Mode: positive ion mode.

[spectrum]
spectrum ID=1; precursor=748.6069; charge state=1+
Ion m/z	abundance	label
85.0283	3
113.0597	6	C6H9O2+
169.8037	3
206.2602	2
211.2472	3
264.2946	3
282.1222	3
405.2954	4
661.5377	100	C39H74NaO6+ (C4H9NO lost)
674.5673	25	C40H77NNaO5+ (C3H6O2 lost)
748.6072	57	C43H83NNaO7+ (precursor)
Result: Best ion formula, uncertain: C43H83NNaO7+. Eluted at 9.8 min.

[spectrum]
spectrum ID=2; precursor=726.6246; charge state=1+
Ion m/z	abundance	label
83.0859	1
86.9385	1
144.1020	14	C7H14NO2+
162.1131	2
174.1890	1
236.1495	86	C10H22NO5+
442.3492	2
456.3672	11	C26H50NO5+
460.3639	3
470.3836	12	C27H52NO5+
474.3784	19	C26H52NO6+
484.4012	2
488.3953	25	C27H54NO6+
502.4091	5	C28H56NO6+
715.5235	2
726.6241	100	C43H84NO7+ (precursor)
Result: [M+H]+ of DGTS 33:0, C43H83NO7 (rule-based lipid annotation). Eluted at 9.9 min.

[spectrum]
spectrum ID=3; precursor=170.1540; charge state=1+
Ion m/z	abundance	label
109.0759	1
111.0917	2
111.1169	21	C8H15+ (C2H5NO lost)
115.1482	1
128.1434	100	C8H18N+ (C2H2O lost)
170.1540	81	C10H20NO+ (precursor)
Result: Ion C10H20NO+, likely [M+H]+ of C10H19NO; structure open. (p = 0.92). Eluted at 9.9 min.

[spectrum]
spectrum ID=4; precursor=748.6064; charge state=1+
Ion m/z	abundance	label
85.0286	5	C4H5O2+
113.0598	5	C6H9O2+
189.9136	3
391.2799	6
405.2951	6
661.5375	100	C39H74NaO6+ (C4H9NO lost)
674.5691	25	C40H77NNaO5+ (C3H6O2 lost)
748.6065	68	C43H83NNaO7+ (precursor)
Result: Best ion formula, uncertain: C43H83NNaO7+. Eluted at 9.9 min.

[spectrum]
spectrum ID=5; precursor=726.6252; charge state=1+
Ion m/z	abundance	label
85.1017	1
95.0857	2
113.0595	3
143.9145	1
144.1023	13	C7H14NO2+
162.1124	4	C7H16NO3+
200.1282	2
225.7848	1
236.1495	78	C10H22NO5+
300.1030	1
456.3683	8	C26H50NO5+
460.3611	2
470.3829	11	C27H52NO5+
474.3784	15	C26H52NO6+
488.3953	22	C27H54NO6+
502.4104	4	C28H56NO6+
722.4120	1
726.6236	100	C43H84NO7+ (precursor)
Result: Lipid: DGTS 33:0 (C43H83NO7, [M+H]+). Sum composition; the individual chains are not resolved. Eluted at 9.9 min.

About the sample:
Instrument: Q Exactive
Run type: blank
Title: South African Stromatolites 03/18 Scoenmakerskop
